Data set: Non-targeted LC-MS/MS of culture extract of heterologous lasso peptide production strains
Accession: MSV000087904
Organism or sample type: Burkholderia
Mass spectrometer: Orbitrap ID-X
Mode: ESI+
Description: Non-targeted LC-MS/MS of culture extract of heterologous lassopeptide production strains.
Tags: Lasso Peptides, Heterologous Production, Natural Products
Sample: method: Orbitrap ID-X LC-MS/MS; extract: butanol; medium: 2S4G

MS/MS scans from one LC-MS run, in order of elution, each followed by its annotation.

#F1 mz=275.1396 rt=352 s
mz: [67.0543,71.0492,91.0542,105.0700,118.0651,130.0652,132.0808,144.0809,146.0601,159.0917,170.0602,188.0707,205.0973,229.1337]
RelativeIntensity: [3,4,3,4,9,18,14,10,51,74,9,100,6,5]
assignment: [null,"C4H7O+",null,"C8H9+ loss of C7H10N2O3","C8H8N+ loss of C7H11NO3","C9H8N+ loss of C6H11NO3","C9H10N+ loss of C6H9NO3","C10H10N+ loss of C5H9NO3","C9H8NO+ loss of C6H11NO2","C10H11N2+ loss of C5H8O3","C11H8NO+ loss of C4H11NO2","C11H10NO2+ loss of C4H9NO","C11H13N2O2+ loss of C4H6O","C14H17N2O+ loss of CH2O2"]
ID: Likely formula C15H18N2O3 ([M+H]+, ion C15H19N2O3+). Class: Carboxylic acids and derivatives.
Chance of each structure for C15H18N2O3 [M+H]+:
C4:0 N-Acyl Tryptophan, CCCC(=O)NC(Cc1c[nH]c2ccccc12)C(=O)O (in silico), p=0.12
3-(1H-indol-3-yl)-2-(2-methylpropanamido)propanoic acid, CC(C)C(=O)NC(Cc1c[nH]c2ccccc12)C(=O)O, p=0.05
something else, p=0.83

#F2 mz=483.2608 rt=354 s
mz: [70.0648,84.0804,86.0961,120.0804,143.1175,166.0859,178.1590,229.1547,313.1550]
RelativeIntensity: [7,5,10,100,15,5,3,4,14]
assignment: ["C4H8N+","C5H10N+","C5H12N+","C8H10N+","C7H15N2O+","C9H12NO2+",null,null,"C18H21N2O3+ loss of C8H14N2O2"]
ID: Likely formula C26H34N4O5 ([M+H]+, ion C26H35N4O5+).
Chance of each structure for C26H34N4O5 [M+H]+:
CC(C)CC(NC(=O)CN)C(=O)NC(Cc1ccccc1)C(=O)NC(Cc1ccccc1)C(=O)O (in silico), p=0.09
CCC(C)C(NC(=O)CN)C(=O)NC(Cc1ccccc1)C(=O)NC(Cc1ccccc1)C(=O)O (in silico), p=0.05
something else, p=0.86

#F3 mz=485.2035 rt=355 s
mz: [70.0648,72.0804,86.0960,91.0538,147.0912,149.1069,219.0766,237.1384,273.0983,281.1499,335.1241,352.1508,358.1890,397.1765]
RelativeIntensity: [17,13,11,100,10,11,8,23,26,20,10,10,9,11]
assignment: ["C4H8N+","C4H10N+","C5H12N+","C7H7+","C9H11N2+","C9H13N2+","C11H11N2O3+","C16H17N2+","C13H13N4O3+","C14H21N2O4+","C16H19N2O6+ loss of C8H10N2O","C16H22N3O6+ loss of C8H7NO",null,"C22H25N2O5+ loss of C2H4N2O2"]
ID: Likely formula C24H28N4O7 ([M+H]+, ion C24H29N4O7+).

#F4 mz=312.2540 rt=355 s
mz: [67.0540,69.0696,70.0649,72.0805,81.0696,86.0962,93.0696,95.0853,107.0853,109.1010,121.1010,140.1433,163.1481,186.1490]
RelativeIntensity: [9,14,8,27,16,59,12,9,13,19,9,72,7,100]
assignment: ["C5H7+","C5H9+","C4H8N+","C4H10N+","C6H9+","C5H12N+","C7H9+","C7H11+","C8H11+","C8H13+","C9H13+ loss of C9H21NO3","C9H18N+ loss of C9H16O3","C12H19+ loss of C6H15NO3","C10H20NO2+ loss of C8H14O"]
ID: Ion formula C18H34NO3+; adduct and structure open.

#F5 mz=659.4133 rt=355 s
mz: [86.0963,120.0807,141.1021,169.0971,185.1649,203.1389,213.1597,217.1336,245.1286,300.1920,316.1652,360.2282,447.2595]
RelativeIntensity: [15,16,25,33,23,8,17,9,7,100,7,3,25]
assignment: ["C5H12N+","C8H10N+","C7H13N2O+","C8H13N2O2+","C10H21N2O+","C9H19N2O3+","C11H21N2O2+","C13H17N2O+","C14H17N2O2+","C14H26N3O4+","C17H22N3O3+",null,"C23H35N4O5+"]
ID: Likely formula C34H54N6O7 ([M+H]+, ion C34H55N6O7+).

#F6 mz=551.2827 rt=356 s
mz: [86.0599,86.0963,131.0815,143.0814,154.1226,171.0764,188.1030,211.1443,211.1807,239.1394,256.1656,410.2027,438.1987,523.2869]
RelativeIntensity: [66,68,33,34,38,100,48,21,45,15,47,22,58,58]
assignment: ["C4H8NO+","C5H12N+","C5H11N2O2+","C6H11N2O2+","C9H16NO+","C7H11N2O3+","C7H14N3O3+","C11H19N2O2+","C12H23N2O+","C12H19N2O3+","C12H22N3O3+","C18H28N5O6+ loss of C7H11NO2","C19H28N5O7+ loss of C6H11NO","C24H39N6O7+ loss of CO"]
ID: Likely formula C25H38N6O8 ([M+H]+, ion C25H39N6O8+).

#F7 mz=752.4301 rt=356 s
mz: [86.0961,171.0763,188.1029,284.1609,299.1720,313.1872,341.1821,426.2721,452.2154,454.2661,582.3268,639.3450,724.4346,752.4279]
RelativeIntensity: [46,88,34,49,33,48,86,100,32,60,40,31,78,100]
assignment: ["C5H12N+","C7H11N2O3+","C7H14N3O3+",null,"C13H23N4O4+","C14H25N4O4+","C13H23N7O4+•","C31H35F+•",null,"C30H33FN3+","C40H41FN3+ loss of C3H14N4O4",null,"C42H55FN7O3+ loss of CO","C43H55FN7O4+ (precursor)"]
ID: Level 4: C43H54FN7O4 | [M+H]+.

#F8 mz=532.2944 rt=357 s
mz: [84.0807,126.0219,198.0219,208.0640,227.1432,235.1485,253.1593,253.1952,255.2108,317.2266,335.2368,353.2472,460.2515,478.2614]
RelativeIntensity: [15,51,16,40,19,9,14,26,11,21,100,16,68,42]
assignment: ["C5H10N+","C2H8NO3S+","C8H8NO3S+","C7H14NO4S+","C16H19O+","C18H19+","C18H21O+","C19H25+","C19H27+","C24H29+","C24H31O+ loss of C2H15NO7S","C24H33O2+ loss of C2H13NO6S","C26H38NO4S+ loss of H8O4","C26H40NO5S+ loss of 3 H2O"]
ID: Ion formula C26H46NO8S+; adduct and structure open.

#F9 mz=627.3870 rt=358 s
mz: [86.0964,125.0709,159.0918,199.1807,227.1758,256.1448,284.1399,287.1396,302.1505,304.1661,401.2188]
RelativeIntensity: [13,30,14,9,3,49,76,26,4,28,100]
assignment: ["C5H12N+","C6H9N2O+","C10H11N2+","C11H23N2O+",null,"C15H18N3O+","C16H18N3O2+","C16H19N2O3+",null,"C16H22N3O3+","C21H29N4O4+"]
ID: Likely formula C33H50N6O6 ([M+H]+, ion C33H51N6O6+).
Chance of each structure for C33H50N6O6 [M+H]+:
CCC(C)C(N)C(=O)NC(C(=O)N1CCCC1C(=O)NC(Cc1c[nH]c2ccccc12)C(=O)NC(C(=O)O)C(C)C)C(C)CC (in silico), p=0.08
CCC(C)C(NC(=O)C(N)CC(C)C)C(=O)N1CCCC1C(=O)NC(Cc1c[nH]c2ccccc12)C(=O)NC(C(=O)O)C(C)C (in silico), p=0.07
something else, p=0.85

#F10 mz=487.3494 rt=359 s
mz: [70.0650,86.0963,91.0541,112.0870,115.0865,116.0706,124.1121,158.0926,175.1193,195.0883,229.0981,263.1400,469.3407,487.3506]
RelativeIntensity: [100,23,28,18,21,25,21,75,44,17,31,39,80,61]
assignment: ["C4H8N+","C5H12N+","C7H7+","C5H10N3+","C5H11N2O+","C5H10NO2+","C8H14N+","C6H12N3O2+","C6H15N4O2+","C8H11N4O2+","C13H13N2O2+","C14H19N2O3+","C24H45N4O5+ loss of H2O","C24H47N4O6+ (precursor)"]
ID: Likely formula C24H46N4O6 ([M+H]+, ion C24H47N4O6+).

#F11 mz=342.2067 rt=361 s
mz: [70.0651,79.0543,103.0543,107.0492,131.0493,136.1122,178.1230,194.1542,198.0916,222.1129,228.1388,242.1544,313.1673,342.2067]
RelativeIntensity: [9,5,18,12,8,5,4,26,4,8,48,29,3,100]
assignment: ["C4H8N+","C6H7+","C8H7+","C7H7O+","C9H7O+","C9H14N+","C11H16NO+ loss of C10H12O2","C12H20NO+ loss of C9H8O2","C13H12NO+ loss of C8H16O2","C12H16NO3+ loss of C9H12","C15H18NO+ loss of C6H10O2","C16H20NO+ loss of C5H8O2",null,"C21H28NO3+ (precursor)"]
ID: Ion formula C21H28NO3+; adduct and structure open.

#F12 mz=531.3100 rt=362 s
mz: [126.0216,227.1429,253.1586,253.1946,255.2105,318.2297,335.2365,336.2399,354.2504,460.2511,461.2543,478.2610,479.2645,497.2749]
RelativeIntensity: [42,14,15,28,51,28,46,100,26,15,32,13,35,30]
assignment: ["C2H8NO3S+","C16H19O+",null,"C19H25+","C19H27+","C19H30N2O2+•",null,"C19H32N2O3+•","C16H36NO7+ loss of C10H11NS","C26H38NO4S+ loss of H9NO3",null,"C26H40NO5S+ loss of 2 H2O + NH3",null,null]
ID: Likely formula C26H43NO7S ([M+NH4]+, ion C26H47N2O7S+).

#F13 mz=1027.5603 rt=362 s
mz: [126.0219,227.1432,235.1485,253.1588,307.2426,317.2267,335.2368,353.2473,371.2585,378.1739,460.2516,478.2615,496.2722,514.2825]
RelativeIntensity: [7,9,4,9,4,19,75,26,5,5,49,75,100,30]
assignment: ["C2H8NO3S+","C16H19O+",null,null,null,null,null,null,"C24H35O3+","C20H28NO4S+","C26H38NO4S+",null,null,null]
ID: Ion formula C52H87N2O14S2+; adduct and structure open. Class: Steroids and steroid derivatives.

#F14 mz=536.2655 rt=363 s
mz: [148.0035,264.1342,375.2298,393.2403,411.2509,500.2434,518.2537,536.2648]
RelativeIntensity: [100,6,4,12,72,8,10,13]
assignment: [null,null,null,null,"C24H36NaO4+ loss of C2H7NO3S",null,null,"C26H43NNaO7S+ (precursor)"]
ID: C26H43NO7S, [M+Na]+, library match (level 2). SMILES CC(CCC(=O)NCCS(=O)(=O)O)C1CCC2C3C(O)CC4CC(=O)CCC4(C)C3CC(O)C12C

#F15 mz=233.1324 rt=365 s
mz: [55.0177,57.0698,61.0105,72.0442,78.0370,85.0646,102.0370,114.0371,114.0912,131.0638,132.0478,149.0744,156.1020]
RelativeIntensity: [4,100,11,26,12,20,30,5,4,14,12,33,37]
assignment: [null,"C4H9+ loss of C6H12N2O2S","C2H5S+ loss of C8H16N2O2","C3H6NO+ loss of C7H15NOS","C2H8NS+ loss of C8H13NO2","C5H9O+ loss of C5H12N2OS","C4H8NS+ loss of C6H13NO2","C5H8NS+ loss of C5H13NO2","C6H12NO+ loss of C4H9NOS","C5H11N2S+ loss of C5H10O2","C5H10NOS+ loss of C5H11NO","C5H13N2OS+ loss of C5H8O","C8H14NO2+ loss of C2H7NS"]
ID: Likely formula C10H20N2O2S ([M+H]+, ion C10H21N2O2S+).
Chance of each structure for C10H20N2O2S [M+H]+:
CCC(C)C(=O)NCCC(=O)NCCS (in silico), p=0.15
something else, p=0.85

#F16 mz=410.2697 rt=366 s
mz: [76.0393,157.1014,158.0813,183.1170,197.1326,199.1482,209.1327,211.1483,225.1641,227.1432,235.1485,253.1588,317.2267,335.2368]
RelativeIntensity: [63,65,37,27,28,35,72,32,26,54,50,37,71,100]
assignment: ["C2H6NO2+","C12H13+","C7H12NO3+","C14H15+","C15H17+","C15H19+","C16H17+","C16H19+ loss of C10H17NO3","C17H21+ loss of C9H15NO3",null,"C18H19+ loss of C8H17NO3",null,"C24H29+ loss of C2H7NO3","C24H31O+ loss of C2H5NO2"]
ID: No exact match. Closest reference: Glycoursodeoxycholic acid, CC(CCC(=O)NCC(=O)O)C1CCC2C3C(O)CC4CC(O)CCC4(C)C3CCC12C ([M+H-2H2O]+ 414.3003), shifted by -4.0313 (-H4). 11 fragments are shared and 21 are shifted. Ion formula C26H36NO3+. The scaffold is a hypothesis.

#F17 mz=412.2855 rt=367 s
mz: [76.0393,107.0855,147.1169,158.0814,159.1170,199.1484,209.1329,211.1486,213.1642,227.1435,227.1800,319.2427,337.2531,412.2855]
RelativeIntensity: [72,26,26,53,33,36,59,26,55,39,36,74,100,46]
assignment: ["C2H6NO2+","C8H11+","C11H15+","C7H12NO3+","C12H15+","C15H19+","C16H17+","C16H19+","C16H21+ loss of C10H17NO3","C16H19O+ loss of C10H19NO2","C17H23+ loss of C9H15NO3","C24H31+ loss of C2H7NO3","C24H33O+ loss of C2H5NO2","C26H38NO3+ (precursor)"]
ID: Ion formula C26H38NO3+; adduct and structure open.

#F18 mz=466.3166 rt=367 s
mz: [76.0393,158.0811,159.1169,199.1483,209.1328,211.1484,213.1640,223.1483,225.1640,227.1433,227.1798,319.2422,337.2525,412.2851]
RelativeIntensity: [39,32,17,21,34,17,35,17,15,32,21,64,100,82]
assignment: ["C2H6NO2+","C7H12NO3+","C12H15+","C15H19+","C16H17+","C16H19+","C16H21+","C17H19+","C17H21+","C16H19O+","C17H23+","C24H31+ loss of C2H13NO6","C24H33O+ loss of C2H11NO5","C26H38NO3+ loss of 3 H2O"]
ID: [M+H]+ of glycocholic acid (C26H43NO6); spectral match. CC(CCC(=O)NCC(=O)O)C1CCC2C3C(O)CC4CC(O)CCC4(C)C3CC(O)C12C

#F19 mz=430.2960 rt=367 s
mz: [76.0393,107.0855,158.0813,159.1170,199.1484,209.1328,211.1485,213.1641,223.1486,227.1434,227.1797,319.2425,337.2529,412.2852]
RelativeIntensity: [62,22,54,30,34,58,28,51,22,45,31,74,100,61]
assignment: ["C2H6NO2+","C8H11+","C7H12NO3+","C12H15+","C15H19+","C16H17+","C16H19+","C16H21+","C17H19+","C16H19O+","C17H23+","C24H31+ loss of C2H9NO4","C24H33O+ loss of C2H7NO3","C26H38NO3+ loss of H2O"]
ID: Ion formula C26H40NO4+; adduct and structure open.

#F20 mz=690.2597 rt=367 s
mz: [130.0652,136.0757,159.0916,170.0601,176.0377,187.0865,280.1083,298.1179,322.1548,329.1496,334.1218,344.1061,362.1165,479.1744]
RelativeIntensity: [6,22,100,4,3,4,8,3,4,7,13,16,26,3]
assignment: ["C9H8N+","C8H10NO+","C10H11N2+",null,null,null,null,null,null,null,null,null,null,null]
ID: Likely formula C35H39N5O8S ([M+H]+, ion C35H40N5O8S+). Class: Polypeptides.
Chance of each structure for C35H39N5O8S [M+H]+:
CS(=O)CCC(NC=O)C(=O)NC(Cc1c[nH]c2ccccc12)C(=O)NC(Cc1ccc(O)cc1)C(=O)NC(Cc1ccccc1)C(=O)O (in silico), p=0.15
something else, p=0.85

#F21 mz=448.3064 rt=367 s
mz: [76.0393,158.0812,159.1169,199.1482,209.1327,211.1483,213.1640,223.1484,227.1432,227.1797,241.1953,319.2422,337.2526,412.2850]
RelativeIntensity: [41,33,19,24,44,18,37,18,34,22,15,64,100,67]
assignment: ["C2H6NO2+","C7H12NO3+","C12H15+","C15H19+","C16H17+","C16H19+","C16H21+","C17H19+","C16H19O+","C17H23+","C18H25+","C24H31+ loss of C2H11NO5","C24H33O+ loss of C2H9NO4","C26H38NO3+ loss of 2 H2O"]
ID: glycocholic acid, C26H43NO6, [M+H-H2O]+, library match (level 2). SMILES CC(CCC(=O)NCC(=O)O)C1CCC2C3C(O)CC4CC(O)CCC4(C)C3CC(O)C12C

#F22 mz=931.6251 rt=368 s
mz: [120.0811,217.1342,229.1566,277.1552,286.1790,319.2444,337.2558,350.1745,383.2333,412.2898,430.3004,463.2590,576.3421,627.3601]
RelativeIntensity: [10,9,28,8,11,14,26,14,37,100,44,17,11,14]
assignment: ["C8H10N+","C13H17N2O+",null,"C15H21N2O3+",null,null,null,"C22H24NO3+","C23H31N2O3+","C19H42NO8+",null,"C28H35N2O4+","C31H48N2O8+•","C32H53NO11+•"]
ID: Ion formula C52H87N2O12+; adduct and structure open.
Chance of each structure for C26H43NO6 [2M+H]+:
glycocholic acid, CC(CCC(=O)NCC(=O)O)C1CCC2C3C(O)CC4CC(O)CCC4(C)C3CC(O)C12C, p=0.30
CC(CCC(=O)NCC(=O)O)C1CCC2C3(O)CCC4CC(O)CCC4(C)C3CC(O)C12C, p=0.09
something else, p=0.61

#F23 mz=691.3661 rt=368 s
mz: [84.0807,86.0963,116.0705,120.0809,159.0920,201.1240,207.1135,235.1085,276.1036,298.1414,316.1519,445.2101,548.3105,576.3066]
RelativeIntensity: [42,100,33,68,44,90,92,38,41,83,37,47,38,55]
assignment: ["C5H10N+","C5H12N+","C5H10NO2+","C8H10N+","C10H11N2+","C9H17N2O3+","C11H15N2O2+","C12H15N2O3+","C6H18N3O9+",null,null,null,null,null]
ID: Likely formula C33H50N6O10 ([M+H]+, ion C33H51N6O10+).

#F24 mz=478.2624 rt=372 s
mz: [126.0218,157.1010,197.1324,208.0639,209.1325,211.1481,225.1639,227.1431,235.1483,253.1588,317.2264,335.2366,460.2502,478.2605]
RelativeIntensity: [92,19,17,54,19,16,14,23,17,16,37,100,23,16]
assignment: ["C2H8NO3S+","C12H13+","C15H17+","C7H14NO4S+","C16H17+","C16H19+","C17H21+","C16H19O+","C18H19+","C18H21O+","C24H29+ loss of C2H11NO5S","C24H31O+ loss of C2H9NO4S","C26H38NO4S+ loss of H2O","C26H40NO5S+ (precursor)"]
ID: Ion formula C26H40NO5S+; adduct and structure open.

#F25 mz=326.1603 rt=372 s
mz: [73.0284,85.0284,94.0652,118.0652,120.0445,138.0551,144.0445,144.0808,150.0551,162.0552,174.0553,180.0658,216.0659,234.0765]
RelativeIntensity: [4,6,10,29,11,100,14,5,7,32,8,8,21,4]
assignment: ["C3H5O2+","C4H5O2+","C6H8N+","C8H8N+","C7H6NO+","C7H8NO2+ loss of C9H16O4","C9H6NO+ loss of C7H18O5","C10H10N+ loss of C6H14O6","C8H8NO2+ loss of C8H16O4","C9H8NO2+ loss of C7H16O4","C10H8NO2+ loss of C6H16O4","C9H10NO3+ loss of C7H14O3",null,null]
ID: Ion formula C16H24NO6+; adduct and structure open.

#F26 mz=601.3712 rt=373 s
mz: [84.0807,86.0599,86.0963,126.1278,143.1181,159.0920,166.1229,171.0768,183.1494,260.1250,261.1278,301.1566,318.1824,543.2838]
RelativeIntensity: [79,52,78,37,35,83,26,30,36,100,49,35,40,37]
assignment: ["C5H10N+","C4H8NO+","C5H12N+","C8H16N+","C7H15N2O+","C10H11N2+","C10H16NO+","C7H11N2O3+","C10H19N2O+","C10H18N3O5+",null,"C20H19N3+•",null,null]
ID: Likely formula C31H48N6O6 ([M+H]+, ion C31H49N6O6+).

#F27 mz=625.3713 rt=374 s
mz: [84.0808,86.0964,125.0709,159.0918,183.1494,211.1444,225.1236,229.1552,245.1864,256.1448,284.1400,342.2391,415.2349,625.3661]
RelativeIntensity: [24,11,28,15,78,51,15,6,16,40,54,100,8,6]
assignment: ["C5H10N+","C5H12N+","C6H9N2O+","C10H11N2+","C10H19N2O+","C11H19N2O2+","C11H17N2O3+","C11H21N2O3+","C12H25N2O3+","C15H18N3O+","C16H18N3O2+","C17H32N3O4+","C22H31N4O4+","C33H49N6O6+ (precursor)"]
ID: Likely formula C33H48N6O6 ([M+H]+, ion C33H49N6O6+).

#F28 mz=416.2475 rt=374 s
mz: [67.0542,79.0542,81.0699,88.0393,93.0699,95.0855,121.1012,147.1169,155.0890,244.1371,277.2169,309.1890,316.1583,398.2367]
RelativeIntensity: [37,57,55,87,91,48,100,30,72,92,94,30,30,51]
assignment: ["C5H7+","C6H7+","C6H9+","C3H6NO2+","C7H9+","C7H11+","C9H13+","C11H15+","C9H15S+","C12H22NO2S+ loss of C9H16O3","C18H29O2+ loss of C3H9NO3S","C18H29O2S+ loss of C3H9NO3","C15H26NO4S+ loss of C6H12O","C21H36NO4S+ loss of H2O"]
ID: Likely formula C21H37NO5S ([M+H]+, ion C21H38NO5S+).
Chance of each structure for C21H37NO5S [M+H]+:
CCCCCC(O)C(C=C=CCCCCCCCC(=O)O)SCC(N)C(=O)O (in silico), p=0.10
something else, p=0.90

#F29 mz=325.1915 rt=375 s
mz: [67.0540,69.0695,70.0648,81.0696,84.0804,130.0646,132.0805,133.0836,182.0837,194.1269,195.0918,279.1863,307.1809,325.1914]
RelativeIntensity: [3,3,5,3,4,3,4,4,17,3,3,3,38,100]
assignment: ["C5H7+","C5H9+","C4H8N+","C6H9+","C5H10N+","C9H8N+ loss of C11H17NO2","C9H10N+ loss of C11H15NO2",null,"C12H10N2+•",null,"C13H11N2+ loss of C7H14O2","C19H23N2+ loss of CH2O2","C20H23N2O+ loss of H2O","C20H25N2O2+ (precursor)"]
ID: Ion formula C20H25N2O2+; adduct and structure open.

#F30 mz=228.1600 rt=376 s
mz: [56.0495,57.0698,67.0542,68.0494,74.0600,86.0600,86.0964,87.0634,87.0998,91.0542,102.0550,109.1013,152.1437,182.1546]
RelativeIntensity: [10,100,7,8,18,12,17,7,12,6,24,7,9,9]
assignment: ["C3H6N+ loss of C9H16O3","C4H9+ loss of C8H13NO3","C5H7+ loss of C7H15NO3","C4H6N+ loss of C8H16O3","C3H8NO+ loss of C9H14O2","C4H8NO+ loss of C8H14O2","C5H12N+ loss of C7H10O3",null,null,"C7H7+ loss of C5H15NO3","C4H8NO2+ loss of C8H14O","C8H13+ loss of C4H9NO3","C10H18N+ loss of C2H4O3","C11H20NO+ loss of CH2O2"]
ID: Ion formula C12H22NO3+; adduct and structure open.
